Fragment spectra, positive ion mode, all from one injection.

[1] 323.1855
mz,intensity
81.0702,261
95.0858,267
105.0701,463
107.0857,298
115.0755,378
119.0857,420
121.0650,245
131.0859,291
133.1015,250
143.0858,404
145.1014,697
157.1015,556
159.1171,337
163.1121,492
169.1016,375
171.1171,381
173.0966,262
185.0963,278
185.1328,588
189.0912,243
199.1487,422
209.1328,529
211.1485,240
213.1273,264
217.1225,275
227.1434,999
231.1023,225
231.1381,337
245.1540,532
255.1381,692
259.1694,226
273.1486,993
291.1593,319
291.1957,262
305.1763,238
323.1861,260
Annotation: Ion formula C18H27O5+; adduct and structure open. Retention time: 531 s.
Peaks:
81.0702 = C6H9+
95.0858 = C7H11+
105.0701 = C8H9+
107.0857 = C8H11+
115.0755 = C6H11O2+
119.0857 = C9H11+
121.0650 = C8H9O+
131.0859 = C10H11+
133.1015 = C10H13+
143.0858 = C11H11+
145.1014 = C11H13+
157.1015 = C12H13+
159.1171 = C12H15+
163.1121 = C11H15O+
169.1016 = C13H13+
171.1171 = C13H15+
173.0966 = C12H13O+
185.1328 = C14H17+
189.0912 = C12H13O2+
199.1487 = C15H19+
209.1328 = C16H17+
211.1485 = C16H19+
213.1273 = C15H17O+
217.1225 = C14H17O2+
227.1434 = C16H19O+ (C2H8O4 lost)
231.1381 = C15H19O2+ (C3H8O3 lost)
245.1540 = C16H21O2+ (C2H6O3 lost)
255.1381 = C17H19O2+ (CH8O3 lost)
259.1694 = C17H23O2+ (CH2O2 + H2O lost)
273.1486 = C17H21O3+ (CH6O2 lost)
291.1593 = C17H23O4+ (CH4O lost)
323.1861 = precursor

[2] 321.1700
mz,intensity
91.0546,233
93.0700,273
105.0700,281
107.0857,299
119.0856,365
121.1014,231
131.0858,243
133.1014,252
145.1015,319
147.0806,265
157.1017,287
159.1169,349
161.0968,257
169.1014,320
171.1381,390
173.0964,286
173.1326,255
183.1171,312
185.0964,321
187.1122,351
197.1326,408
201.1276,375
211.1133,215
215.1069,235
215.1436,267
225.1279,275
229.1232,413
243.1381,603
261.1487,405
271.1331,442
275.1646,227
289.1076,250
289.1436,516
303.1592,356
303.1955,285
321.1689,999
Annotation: Likely formula C18H24O5 ([M+H]+, ion C18H25O5+). Retention time: 531 s.
Peaks:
91.0546 = C7H7+
93.0700 = C7H9+
105.0700 = C8H9+
107.0857 = C8H11+
119.0856 = C9H11+
121.1014 = C9H13+
131.0858 = C10H11+
133.1014 = C10H13+
145.1015 = C11H13+
147.0806 = C10H11O+
157.1017 = C12H13+
159.1169 = C12H15+
161.0968 = C11H13O+
169.1014 = C13H13+
171.1381 = C10H19O2+
173.0964 = C12H13O+
173.1326 = C13H17+
183.1171 = C14H15+
185.0964 = C13H13O+
187.1122 = C13H15O+
197.1326 = C15H17+
201.1276 = C14H17O+
215.1069 = C14H15O2+
215.1436 = C15H19O+
225.1279 = C16H17O+ (C2H8O4 lost)
229.1232 = C15H17O2+ (C3H8O3 lost)
243.1381 = C16H19O2+ (C2H6O3 lost)
261.1487 = C16H21O3+ (C2H4O2 lost)
271.1331 = C17H19O3+ (CH6O2 lost)
275.1646 = C17H23O3+ (CH2O2 lost)
289.1436 = C17H21O4+ (CH4O lost)
303.1592 = C18H23O4+ (H2O lost)
321.1689 = precursor

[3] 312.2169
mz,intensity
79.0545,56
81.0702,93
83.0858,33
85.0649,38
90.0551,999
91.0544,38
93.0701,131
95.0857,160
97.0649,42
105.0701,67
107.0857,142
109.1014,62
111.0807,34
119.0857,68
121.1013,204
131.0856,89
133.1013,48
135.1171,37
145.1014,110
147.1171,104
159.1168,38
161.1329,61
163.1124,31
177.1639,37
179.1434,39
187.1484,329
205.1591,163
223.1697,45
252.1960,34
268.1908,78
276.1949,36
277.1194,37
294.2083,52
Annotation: Ion formula C17H30NO4+; adduct and structure open. Retention time: 530 s.
Peaks:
79.0545 = C6H7+
81.0702 = C6H9+
90.0551 = C3H8NO2+
93.0701 = C7H9+
95.0857 = C7H11+
97.0649 = C6H9O+
105.0701 = C8H9+
107.0857 = C8H11+
109.1014 = C8H13+
119.0857 = C9H11+
121.1013 = C9H13+
131.0856 = C10H11+
133.1013 = C10H13+
145.1014 = C11H13+
147.1171 = C11H15+
161.1329 = C12H17+
187.1484 = C14H19+
205.1591 = C14H21O+
223.1697 = C14H23O2+ (C3H7NO2 lost)
268.1908 = C15H26NO3+ (C2H4O lost)

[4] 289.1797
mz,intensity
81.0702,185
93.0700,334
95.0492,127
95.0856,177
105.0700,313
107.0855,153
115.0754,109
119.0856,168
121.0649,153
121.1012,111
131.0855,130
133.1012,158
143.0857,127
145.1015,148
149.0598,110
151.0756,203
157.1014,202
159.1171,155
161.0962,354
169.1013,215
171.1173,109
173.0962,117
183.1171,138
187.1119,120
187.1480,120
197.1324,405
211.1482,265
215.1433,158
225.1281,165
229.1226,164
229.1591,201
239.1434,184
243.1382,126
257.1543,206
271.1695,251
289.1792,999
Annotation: Ion formula C18H25O3+; adduct and structure open. Retention time: 543 s.
Peaks:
81.0702 = C6H9+
93.0700 = C7H9+
95.0492 = C6H7O+
95.0856 = C7H11+
105.0700 = C8H9+
107.0855 = C8H11+
115.0754 = C6H11O2+
119.0856 = C9H11+
121.0649 = C8H9O+
121.1012 = C9H13+
131.0855 = C10H11+
133.1012 = C10H13+
143.0857 = C11H11+
145.1015 = C11H13+
149.0598 = C9H9O2+
151.0756 = C9H11O2+
157.1014 = C12H13+
159.1171 = C12H15+
161.0962 = C11H13O+
169.1013 = C13H13+
171.1173 = C13H15+
173.0962 = C12H13O+
183.1171 = C14H15+
187.1119 = C13H15O+
187.1480 = C14H19+
197.1324 = C15H17+ (C3H8O3 lost)
211.1482 = C16H19+ (C2H6O3 lost)
215.1433 = C15H19O+ (C3H6O2 lost)
225.1281 = C16H17O+ (C2H8O2 lost)
229.1226 = C15H17O2+ (C3H8O lost)
229.1591 = C16H21O+ (C2H4O2 lost)
239.1434 = C17H19O+ (CH6O2 lost)
243.1382 = C16H19O2+ (C2H6O lost)
257.1543 = C17H21O2+ (CH4O lost)
271.1695 = C18H23O2+ (H2O lost)
289.1792 = precursor

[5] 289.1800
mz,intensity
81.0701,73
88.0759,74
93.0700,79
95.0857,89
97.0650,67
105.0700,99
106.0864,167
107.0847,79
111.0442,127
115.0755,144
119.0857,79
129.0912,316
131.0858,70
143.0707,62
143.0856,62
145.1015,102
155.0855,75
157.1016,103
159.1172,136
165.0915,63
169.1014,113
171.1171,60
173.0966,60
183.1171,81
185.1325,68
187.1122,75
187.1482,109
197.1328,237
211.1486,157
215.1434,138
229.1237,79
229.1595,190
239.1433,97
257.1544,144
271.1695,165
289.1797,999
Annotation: Ion formula C18H25O3+; adduct and structure open. Retention time: 537 s.
Peaks:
81.0701 = C6H9+
93.0700 = C7H9+
95.0857 = C7H11+
97.0650 = C6H9O+
105.0700 = C8H9+
107.0847 = C8H11+
111.0442 = C6H7O2+
115.0755 = C6H11O2+
119.0857 = C9H11+
129.0912 = C7H13O2+
131.0858 = C10H11+
143.0707 = C7H11O3+
143.0856 = C11H11+
145.1015 = C11H13+
155.0855 = C12H11+
157.1016 = C12H13+
159.1172 = C12H15+
165.0915 = C10H13O2+
169.1014 = C13H13+
171.1171 = C13H15+
173.0966 = C12H13O+
183.1171 = C14H15+
185.1325 = C14H17+
187.1122 = C13H15O+
187.1482 = C14H19+
197.1328 = C15H17+ (C3H8O3 lost)
211.1486 = C16H19+ (C2H6O3 lost)
215.1434 = C15H19O+ (C3H6O2 lost)
229.1595 = C16H21O+ (C2H4O2 lost)
239.1433 = C17H19O+ (CH6O2 lost)
257.1544 = C17H21O2+ (CH4O lost)
271.1695 = C18H23O2+ (H2O lost)
289.1797 = precursor

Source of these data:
Source given for the study: environmental samples
Mass spectrometer: Q Exactive
Study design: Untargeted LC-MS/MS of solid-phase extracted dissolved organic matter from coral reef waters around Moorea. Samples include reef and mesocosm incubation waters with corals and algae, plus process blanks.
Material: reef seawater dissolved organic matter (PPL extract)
Setting: coral reef, Moorea
Extract: solid-phase extraction (PPL)
Title: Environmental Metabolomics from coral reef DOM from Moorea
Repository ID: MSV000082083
